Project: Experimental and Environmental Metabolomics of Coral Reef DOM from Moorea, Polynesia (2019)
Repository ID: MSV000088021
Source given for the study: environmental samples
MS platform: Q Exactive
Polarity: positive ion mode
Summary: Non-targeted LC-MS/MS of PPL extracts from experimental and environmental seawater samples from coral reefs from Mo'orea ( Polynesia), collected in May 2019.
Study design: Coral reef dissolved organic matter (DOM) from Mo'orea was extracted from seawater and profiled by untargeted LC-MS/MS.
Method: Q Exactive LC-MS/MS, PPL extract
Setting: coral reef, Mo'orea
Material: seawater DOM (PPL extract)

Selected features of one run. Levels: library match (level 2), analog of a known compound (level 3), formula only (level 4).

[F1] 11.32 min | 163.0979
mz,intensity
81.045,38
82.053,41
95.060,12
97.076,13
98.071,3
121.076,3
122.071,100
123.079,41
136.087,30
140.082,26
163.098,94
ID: The ion is C8H11N4+. (p = 1.00).
Peaks:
- 163.098 = C8H11N4+ precursor
- 136.087 = C7H10N3+
- 122.071 = C6H8N3+
- 97.076 = C5H9N2+
- 95.060 = C5H7N2+
- 81.045 = C4H5N2+

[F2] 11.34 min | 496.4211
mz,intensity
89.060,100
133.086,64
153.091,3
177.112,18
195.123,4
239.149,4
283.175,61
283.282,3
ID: C26H58NO7+; most likely C26H54O7 as [M+NH4]+. No structure assigned. Likely class: Organooxygen compounds. (p = 0.92).
Chance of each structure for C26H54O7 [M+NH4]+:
- 3,6,9,12,15,18-Hexaoxadotriacontan-1-ol, CCCCCCCCCCCCCCOCCOCCOCCOCCOCCOCCO (0.30)
- CCCCCCCCCCCCC(C)OCCOCCOCCOCCOCCOCCO (in silico) (0.07)
- other (0.63)
Peaks:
- 283.175 = C12H27O7+
- 195.123 = C8H19O5+

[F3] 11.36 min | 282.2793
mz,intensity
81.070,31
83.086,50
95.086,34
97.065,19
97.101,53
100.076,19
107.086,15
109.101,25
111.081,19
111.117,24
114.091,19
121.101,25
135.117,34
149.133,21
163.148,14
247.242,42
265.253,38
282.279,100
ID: The ion is C18H36NO+. Likely class: Fatty Acyls. (p = 1.00).
Peaks:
- 282.279 = C18H36NO+ precursor
- 265.253 = C18H33O+
- 247.242 = C18H31+
- 149.133 = C11H17+
- 135.117 = C10H15+
- 114.091 = C6H12NO+
- 111.117 = C8H15+
- 111.081 = C7H11O+
- 109.101 = C8H13+
- 107.086 = C8H11+
- 100.076 = C5H10NO+
- 97.101 = C7H13+
- 97.065 = C6H9O+
- 95.086 = C7H11+
- 83.086 = C6H11+
- 81.070 = C6H9+

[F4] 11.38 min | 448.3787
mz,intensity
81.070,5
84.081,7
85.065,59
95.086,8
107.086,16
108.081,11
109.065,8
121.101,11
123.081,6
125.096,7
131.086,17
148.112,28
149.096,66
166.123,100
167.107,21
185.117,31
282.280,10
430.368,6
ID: The ion is C28H50NO3+. (p = 0.99).
Peaks:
- 430.368 = C28H48NO2+
- 282.280 = C18H36NO+
- 185.117 = C10H17O3+
- 167.107 = C10H15O2+
- 166.123 = C10H16NO+
- 148.112 = C10H14N+
- 131.086 = C10H11+
- 125.096 = C8H13O+
- 109.065 = C7H9O+
- 108.081 = C7H10N+
- 107.086 = C8H11+
- 95.086 = C7H11+
- 85.065 = C5H9O+
- 84.081 = C5H10N+
- 81.070 = C6H9+

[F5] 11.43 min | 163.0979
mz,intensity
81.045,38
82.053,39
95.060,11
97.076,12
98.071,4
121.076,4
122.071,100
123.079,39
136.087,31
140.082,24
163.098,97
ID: The ion is C8H11N4+. (p = 1.00).
Peaks:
- 163.098 = C8H11N4+ precursor
- 136.087 = C7H10N3+
- 122.071 = C6H8N3+
- 121.076 = C7H9N2+
- 97.076 = C5H9N2+
- 95.060 = C5H7N2+
- 81.045 = C4H5N2+

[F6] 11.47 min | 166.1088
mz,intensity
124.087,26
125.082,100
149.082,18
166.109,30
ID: The ion is C7H12N5+. (p = 1.00).
Peaks:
- 166.109 = C7H12N5+ precursor
- 149.082 = C7H9N4+
- 125.082 = C5H9N4+
- 124.087 = C6H10N3+

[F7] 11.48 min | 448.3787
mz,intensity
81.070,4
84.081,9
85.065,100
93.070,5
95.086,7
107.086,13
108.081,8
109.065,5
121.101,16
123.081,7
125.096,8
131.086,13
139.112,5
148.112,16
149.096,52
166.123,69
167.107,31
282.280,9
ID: The ion is C28H50NO3+. (p = 0.99).
Peaks:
- 282.280 = C18H36NO+
- 167.107 = C10H15O2+
- 166.123 = C10H16NO+
- 148.112 = C10H14N+
- 139.112 = C9H15O+
- 131.086 = C10H11+
- 125.096 = C8H13O+
- 109.065 = C7H9O+
- 108.081 = C7H10N+
- 107.086 = C8H11+
- 95.086 = C7H11+
- 93.070 = C7H9+
- 85.065 = C5H9O+
- 84.081 = C5H10N+
- 81.070 = C6H9+

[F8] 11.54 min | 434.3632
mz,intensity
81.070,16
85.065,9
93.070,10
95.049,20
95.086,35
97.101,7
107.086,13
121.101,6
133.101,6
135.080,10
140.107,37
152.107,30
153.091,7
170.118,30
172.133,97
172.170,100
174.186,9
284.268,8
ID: C27H48NO3+; most likely C27H47NO3 as [M+H]+. No structure assigned. (p = 0.72).
Peaks:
- 174.186 = C10H24NO+
- 172.170 = C10H22NO+
- 172.133 = C9H18NO2+
- 170.118 = C9H16NO2+
- 153.091 = C9H13O2+
- 152.107 = C9H14NO+
- 140.107 = C8H14NO+
- 133.101 = C10H13+
- 107.086 = C8H11+
- 97.101 = C7H13+
- 95.086 = C7H11+
- 95.049 = C6H7O+
- 93.070 = C7H9+
- 85.065 = C5H9O+
- 81.070 = C6H9+

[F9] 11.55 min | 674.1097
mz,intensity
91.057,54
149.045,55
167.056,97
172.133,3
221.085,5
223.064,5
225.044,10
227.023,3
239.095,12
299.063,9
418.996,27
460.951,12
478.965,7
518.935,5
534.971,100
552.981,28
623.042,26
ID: No confident match or formula.

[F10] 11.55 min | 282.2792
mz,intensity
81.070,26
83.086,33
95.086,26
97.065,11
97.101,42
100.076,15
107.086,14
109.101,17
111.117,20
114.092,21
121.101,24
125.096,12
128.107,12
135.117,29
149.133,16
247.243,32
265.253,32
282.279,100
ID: Lipid FA 18:1 amide (C18H35NO, [M+H]+), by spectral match. (fatty acid amide).
Peaks:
- 282.279 = C18H36NO+ precursor
- 265.253 = C18H33O+
- 247.243 = C18H31+
- 149.133 = C11H17+
- 135.117 = C10H15+
- 128.107 = C7H14NO+
- 125.096 = C8H13O+
- 114.092 = C6H12NO+
- 111.117 = C8H15+
- 109.101 = C8H13+
- 107.086 = C8H11+
- 100.076 = C5H10NO+
- 97.101 = C7H13+
- 97.065 = C6H9O+
- 95.086 = C7H11+
- 83.086 = C6H11+
- 81.070 = C6H9+

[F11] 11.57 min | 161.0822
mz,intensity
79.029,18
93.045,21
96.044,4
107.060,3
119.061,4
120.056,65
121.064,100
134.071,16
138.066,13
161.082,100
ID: The ion is C8H9N4+. (p = 1.00).
Peaks:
- 161.082 = C8H9N4+ precursor
- 134.071 = C7H8N3+
- 121.064 = C6H7N3+•
- 120.056 = C6H6N3+
- 119.061 = C7H7N2+
- 93.045 = C5H5N2+
- 79.029 = C4H3N2+

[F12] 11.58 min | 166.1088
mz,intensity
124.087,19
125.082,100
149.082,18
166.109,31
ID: The ion is C7H12N5+. (p = 1.00).
Peaks:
- 166.109 = C7H12N5+ precursor
- 149.082 = C7H9N4+
- 125.082 = C5H9N4+
- 124.087 = C6H10N3+

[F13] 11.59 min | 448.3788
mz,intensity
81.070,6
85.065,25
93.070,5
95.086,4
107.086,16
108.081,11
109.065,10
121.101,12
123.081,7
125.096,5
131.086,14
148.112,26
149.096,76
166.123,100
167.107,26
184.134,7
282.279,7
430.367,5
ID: The ion is C28H50NO3+. (p = 0.99).
Peaks:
- 430.367 = C28H48NO2+
- 282.279 = C18H36NO+
- 184.134 = C10H18NO2+
- 167.107 = C10H15O2+
- 166.123 = C10H16NO+
- 148.112 = C10H14N+
- 131.086 = C10H11+
- 125.096 = C8H13O+
- 109.065 = C7H9O+
- 108.081 = C7H10N+
- 107.086 = C8H11+
- 95.086 = C7H11+
- 93.070 = C7H9+
- 85.065 = C5H9O+
- 81.070 = C6H9+

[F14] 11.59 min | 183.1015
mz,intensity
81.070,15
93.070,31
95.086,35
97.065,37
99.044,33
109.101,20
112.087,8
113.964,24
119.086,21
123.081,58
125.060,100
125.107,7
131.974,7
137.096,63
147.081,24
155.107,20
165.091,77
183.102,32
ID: The ion is C10H15O3+. (p = 1.00).
Peaks:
- 183.102 = C10H15O3+ precursor
- 165.091 = C10H13O2+
- 155.107 = C9H15O2+
- 147.081 = C10H11O+
- 137.096 = C9H13O+
- 125.060 = C7H9O2+
- 119.086 = C9H11+
- 109.101 = C8H13+
- 99.044 = C5H7O2+
- 97.065 = C6H9O+
- 95.086 = C7H11+
- 93.070 = C7H9+
- 81.070 = C6H9+

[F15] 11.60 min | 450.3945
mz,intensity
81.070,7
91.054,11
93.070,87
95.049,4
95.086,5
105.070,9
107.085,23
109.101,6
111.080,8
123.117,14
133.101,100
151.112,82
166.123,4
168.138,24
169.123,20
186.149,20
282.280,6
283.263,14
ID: The ion is C28H52NO3+. (p = 0.99).
Peaks:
- 283.263 = C18H35O2+
- 282.280 = C18H36NO+
- 186.149 = C10H20NO2+
- 169.123 = C10H17O2+
- 168.138 = C10H18NO+
- 151.112 = C10H15O+
- 133.101 = C10H13+
- 123.117 = C9H15+
- 111.080 = C7H11O+
- 109.101 = C8H13+
- 107.085 = C8H11+
- 105.070 = C8H9+
- 95.086 = C7H11+
- 95.049 = C6H7O+
- 93.070 = C7H9+
- 91.054 = C7H7+
- 81.070 = C6H9+

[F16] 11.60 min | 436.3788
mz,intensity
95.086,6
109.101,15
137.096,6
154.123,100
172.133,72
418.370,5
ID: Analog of FA 18:1 amide of gamma-aminobutyric acid; mass difference +68.0626, +C5H8. Ion C27H50NO3+, neutral C27H49NO3. Treat the relationship as a lead only.
Peaks:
- 172.133 = C9H18NO2+
- 154.123 = C9H16NO+
- 137.096 = C9H13O+
- 109.101 = C8H13+
- 95.086 = C7H11+

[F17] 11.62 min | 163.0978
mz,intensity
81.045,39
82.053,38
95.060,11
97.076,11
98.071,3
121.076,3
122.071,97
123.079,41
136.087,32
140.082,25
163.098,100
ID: The ion is C8H11N4+. (p = 1.00).
Peaks:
- 163.098 = C8H11N4+ precursor
- 136.087 = C7H10N3+
- 122.071 = C6H8N3+
- 97.076 = C5H9N2+
- 95.060 = C5H7N2+
- 81.045 = C4H5N2+

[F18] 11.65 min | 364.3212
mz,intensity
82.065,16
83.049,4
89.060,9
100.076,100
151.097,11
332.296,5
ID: The ion is C23H42NO2+. (p = 0.99).
Peaks:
- 332.296 = C22H38NO+
- 100.076 = C5H10NO+
- 82.065 = C5H8N+

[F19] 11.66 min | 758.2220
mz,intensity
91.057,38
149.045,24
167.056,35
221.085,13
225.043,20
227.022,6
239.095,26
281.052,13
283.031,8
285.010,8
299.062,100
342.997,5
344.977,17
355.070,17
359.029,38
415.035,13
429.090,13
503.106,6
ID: Not annotated.

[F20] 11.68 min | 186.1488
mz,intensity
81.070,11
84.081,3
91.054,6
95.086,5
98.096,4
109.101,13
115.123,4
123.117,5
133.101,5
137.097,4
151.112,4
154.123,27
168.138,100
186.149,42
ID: The ion is C10H20NO2+. (p = 1.00).
Peaks:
- 186.149 = C10H20NO2+ precursor
- 168.138 = C10H18NO+
- 154.123 = C9H16NO+
- 137.097 = C9H13O+
- 133.101 = C10H13+
- 123.117 = C9H15+
- 109.101 = C8H13+
- 98.096 = C6H12N+
- 95.086 = C7H11+
- 91.054 = C7H7+
- 81.070 = C6H9+

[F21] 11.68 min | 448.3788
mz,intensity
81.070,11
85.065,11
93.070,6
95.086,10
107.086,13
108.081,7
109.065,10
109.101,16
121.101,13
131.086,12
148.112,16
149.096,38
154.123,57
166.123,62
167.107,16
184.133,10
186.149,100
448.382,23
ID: The ion is C28H50NO3+. (p = 1.00).
Peaks:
- 448.382 = C28H50NO3+ precursor
- 186.149 = C10H20NO2+
- 184.133 = C10H18NO2+
- 167.107 = C10H15O2+
- 166.123 = C10H16NO+
- 154.123 = C9H16NO+
- 148.112 = C10H14N+
- 131.086 = C10H11+
- 109.101 = C8H13+
- 109.065 = C7H9O+
- 108.081 = C7H10N+
- 107.086 = C8H11+
- 95.086 = C7H11+
- 93.070 = C7H9+
- 85.065 = C5H9O+
- 81.070 = C6H9+

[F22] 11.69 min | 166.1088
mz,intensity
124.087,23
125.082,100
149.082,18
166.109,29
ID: The ion is C7H12N5+. (p = 1.00).
Peaks:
- 166.109 = C7H12N5+ precursor
- 149.082 = C7H9N4+
- 125.082 = C5H9N4+
- 124.087 = C6H10N3+

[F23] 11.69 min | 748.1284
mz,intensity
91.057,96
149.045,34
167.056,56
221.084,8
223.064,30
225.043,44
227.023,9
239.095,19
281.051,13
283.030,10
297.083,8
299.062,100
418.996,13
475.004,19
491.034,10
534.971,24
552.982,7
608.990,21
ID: Unassigned.

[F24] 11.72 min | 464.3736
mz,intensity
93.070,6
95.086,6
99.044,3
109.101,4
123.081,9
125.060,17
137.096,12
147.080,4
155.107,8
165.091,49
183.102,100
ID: The ion is C28H50NO4+. (p = 0.91).
Peaks:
- 183.102 = C10H15O3+
- 165.091 = C10H13O2+
- 155.107 = C9H15O2+
- 147.080 = C10H11O+
- 137.096 = C9H13O+
- 125.060 = C7H9O2+
- 95.086 = C7H11+
- 93.070 = C7H9+

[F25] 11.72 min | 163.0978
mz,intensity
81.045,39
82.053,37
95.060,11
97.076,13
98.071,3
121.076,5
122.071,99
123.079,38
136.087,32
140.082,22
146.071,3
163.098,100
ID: The ion is C8H11N4+. (p = 1.00).
Peaks:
- 163.098 = C8H11N4+ precursor
- 136.087 = C7H10N3+
- 122.071 = C6H8N3+
- 121.076 = C7H9N2+
- 97.076 = C5H9N2+
- 95.060 = C5H7N2+
- 81.045 = C4H5N2+

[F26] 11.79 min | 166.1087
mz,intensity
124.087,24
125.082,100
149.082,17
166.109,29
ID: The ion is C7H12N5+. (p = 1.00).
Peaks:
- 166.109 = C7H12N5+ precursor
- 149.082 = C7H9N4+
- 125.082 = C5H9N4+
- 124.087 = C6H10N3+

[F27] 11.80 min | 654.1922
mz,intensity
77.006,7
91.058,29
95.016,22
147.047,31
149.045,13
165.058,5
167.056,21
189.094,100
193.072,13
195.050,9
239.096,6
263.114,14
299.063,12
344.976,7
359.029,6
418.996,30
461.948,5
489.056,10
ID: No annotation.

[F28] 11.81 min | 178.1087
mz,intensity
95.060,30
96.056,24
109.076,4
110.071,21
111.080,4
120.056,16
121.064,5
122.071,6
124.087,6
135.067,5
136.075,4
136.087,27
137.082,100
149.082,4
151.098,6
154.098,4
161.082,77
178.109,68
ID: The ion is C8H12N5+. (p = 1.00).
Peaks:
- 178.109 = C8H12N5+ precursor
- 161.082 = C8H9N4+
- 151.098 = C7H11N4+
- 137.082 = C6H9N4+
- 136.087 = C7H10N3+
- 124.087 = C6H10N3+
- 122.071 = C6H8N3+
- 120.056 = C6H6N3+
- 110.071 = C5H8N3+
- 109.076 = C6H9N2+
- 96.056 = C4H6N3+
- 95.060 = C5H7N2+

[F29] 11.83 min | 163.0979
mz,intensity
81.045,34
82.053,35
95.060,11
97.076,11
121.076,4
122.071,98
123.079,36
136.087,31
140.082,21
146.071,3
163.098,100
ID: The ion is C8H11N4+. (p = 1.00).
Peaks:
- 163.098 = C8H11N4+ precursor
- 136.087 = C7H10N3+
- 122.071 = C6H8N3+
- 121.076 = C7H9N2+
- 97.076 = C5H9N2+
- 95.060 = C5H7N2+
- 81.045 = C4H5N2+
